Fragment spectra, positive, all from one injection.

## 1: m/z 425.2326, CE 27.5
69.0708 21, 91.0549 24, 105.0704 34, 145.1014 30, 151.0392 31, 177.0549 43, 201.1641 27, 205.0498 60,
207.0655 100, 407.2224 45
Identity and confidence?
Composition C26H33O5+; not identified further.

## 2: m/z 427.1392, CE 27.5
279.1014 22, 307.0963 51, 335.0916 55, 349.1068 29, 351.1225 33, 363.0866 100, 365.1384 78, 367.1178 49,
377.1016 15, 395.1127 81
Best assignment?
Composition C23H23O8+; not identified further.

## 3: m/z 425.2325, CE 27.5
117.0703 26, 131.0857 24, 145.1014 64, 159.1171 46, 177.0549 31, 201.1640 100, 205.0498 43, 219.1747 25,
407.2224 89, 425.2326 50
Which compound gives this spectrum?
Composition C26H33O5+; not identified further.

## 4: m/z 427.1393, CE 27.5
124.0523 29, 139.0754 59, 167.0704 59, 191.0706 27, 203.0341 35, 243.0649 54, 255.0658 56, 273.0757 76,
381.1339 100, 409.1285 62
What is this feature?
Composition C23H23O8+; not identified further.

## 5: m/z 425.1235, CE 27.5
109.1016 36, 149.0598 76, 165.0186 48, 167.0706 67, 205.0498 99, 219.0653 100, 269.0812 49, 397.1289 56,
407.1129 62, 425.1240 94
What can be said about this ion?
Assigned ions: 407.1129 C23H19O7+, 397.1289 C22H21O7+, 219.0653 C12H11O4+, 205.0498 C11H9O4+, 167.0706 C9H11O3+, 149.0598 C9H9O2+. Best ion formula, uncertain: C23H21O8+.

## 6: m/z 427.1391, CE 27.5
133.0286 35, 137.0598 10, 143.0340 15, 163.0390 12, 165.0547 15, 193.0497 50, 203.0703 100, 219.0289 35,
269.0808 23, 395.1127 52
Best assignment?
Main product ions: 395.1127 C22H19O7+, 269.0808 C16H13O4+, 219.0289 C11H7O5+, 203.0703 C12H11O3+, 193.0497 C10H9O4+, 133.0286 C8H5O2+. C23H23O8+; most likely C23H22O8 as [M+H]+. No structure assigned.

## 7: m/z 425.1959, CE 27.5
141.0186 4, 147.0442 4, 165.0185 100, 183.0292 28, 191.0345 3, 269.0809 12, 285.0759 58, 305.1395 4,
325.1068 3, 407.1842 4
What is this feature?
Main product ions: 285.0759 C16H13O5+, 165.0185 C8H5O4+. Composition C25H29O6+; not identified further. Class: Flavonoids.

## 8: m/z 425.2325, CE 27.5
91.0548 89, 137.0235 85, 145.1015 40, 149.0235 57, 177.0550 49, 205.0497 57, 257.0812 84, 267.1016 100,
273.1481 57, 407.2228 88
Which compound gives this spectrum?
Fragments: 407.2228 C26H31O4+, 267.1016 C17H15O3+, 137.0235 C7H5O3+, 91.0548 C7H7+. Composition C26H33O5+; not identified further.

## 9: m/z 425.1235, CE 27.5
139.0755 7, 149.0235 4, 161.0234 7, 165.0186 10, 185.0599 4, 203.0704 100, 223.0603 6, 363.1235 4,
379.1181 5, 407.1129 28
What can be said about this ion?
Composition C23H21O8+; not identified further.

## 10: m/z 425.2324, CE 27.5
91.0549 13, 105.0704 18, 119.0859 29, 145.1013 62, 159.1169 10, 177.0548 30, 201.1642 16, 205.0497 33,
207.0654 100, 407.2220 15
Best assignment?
Composition C26H33O5+; not identified further.

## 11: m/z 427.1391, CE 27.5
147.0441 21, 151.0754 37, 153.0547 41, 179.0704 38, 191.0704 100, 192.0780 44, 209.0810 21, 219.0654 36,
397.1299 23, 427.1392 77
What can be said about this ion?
Peaks explained: 191.0704 C11H11O3+, 179.0704 C10H11O3+, 153.0547 C8H9O3+. C23H23O8+; most likely C23H22O8 as [M+H]+. No structure assigned.

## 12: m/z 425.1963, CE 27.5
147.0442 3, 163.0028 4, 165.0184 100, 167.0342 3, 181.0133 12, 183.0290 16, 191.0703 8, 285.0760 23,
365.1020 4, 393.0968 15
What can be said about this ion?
Composition C25H29O6+; not identified further.

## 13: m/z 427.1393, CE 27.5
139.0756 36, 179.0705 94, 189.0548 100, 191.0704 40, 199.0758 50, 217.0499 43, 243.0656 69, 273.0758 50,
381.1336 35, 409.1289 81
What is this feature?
C23H23O8+; most likely C23H22O8 as [M+H]+. No structure assigned. Class: Isoflavonoids.
Possible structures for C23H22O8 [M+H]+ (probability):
C=C(CO)C1Cc2c(cc(O)c3c2OC2COc4cc(OC)c(OC)cc4C2C3=O)O1 (0.16)
something else (0.84)

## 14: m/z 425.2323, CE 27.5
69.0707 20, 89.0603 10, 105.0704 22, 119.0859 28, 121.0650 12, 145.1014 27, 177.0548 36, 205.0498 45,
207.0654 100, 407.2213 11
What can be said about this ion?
Main product ions: 207.0654 C11H11O4+, 205.0498 C11H9O4+. Composition C26H33O5+; not identified further.

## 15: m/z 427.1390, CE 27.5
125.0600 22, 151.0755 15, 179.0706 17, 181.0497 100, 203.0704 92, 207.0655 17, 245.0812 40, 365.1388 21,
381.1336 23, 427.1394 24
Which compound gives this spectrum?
Assigned ions: 203.0704 C12H11O3+, 181.0497 C9H9O4+. Composition C23H23O8+; not identified further.

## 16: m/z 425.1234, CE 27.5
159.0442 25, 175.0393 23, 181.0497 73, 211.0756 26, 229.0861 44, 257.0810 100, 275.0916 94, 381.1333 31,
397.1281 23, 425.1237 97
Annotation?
Peaks explained: 275.0916 C15H15O5+, 257.0810 C15H13O4+, 181.0497 C9H9O4+. Composition C23H21O8+; not identified further.

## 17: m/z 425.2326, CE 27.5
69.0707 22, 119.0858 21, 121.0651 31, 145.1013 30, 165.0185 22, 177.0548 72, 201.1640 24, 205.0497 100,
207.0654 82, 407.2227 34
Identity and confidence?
Main product ions: 207.0654 C11H11O4+, 205.0497 C11H9O4+, 177.0548 C10H9O3+. Composition C26H33O5+; not identified further.

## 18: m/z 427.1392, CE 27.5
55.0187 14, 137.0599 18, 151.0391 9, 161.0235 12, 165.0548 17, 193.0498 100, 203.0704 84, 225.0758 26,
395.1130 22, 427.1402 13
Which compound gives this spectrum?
C23H23O8+; most likely C23H22O8 as [M+H]+. No structure assigned.

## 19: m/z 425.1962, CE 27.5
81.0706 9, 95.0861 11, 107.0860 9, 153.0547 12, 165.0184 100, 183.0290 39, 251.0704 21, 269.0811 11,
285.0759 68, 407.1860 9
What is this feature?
Composition C25H29O6+; not identified further.

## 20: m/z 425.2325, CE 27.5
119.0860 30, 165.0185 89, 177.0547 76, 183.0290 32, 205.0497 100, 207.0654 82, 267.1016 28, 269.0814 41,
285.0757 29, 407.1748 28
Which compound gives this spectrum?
Composition C26H33O5+; not identified further.

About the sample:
Species named by the depositors: Amorpha fruticosa
Instrument: Q Exactive
Title: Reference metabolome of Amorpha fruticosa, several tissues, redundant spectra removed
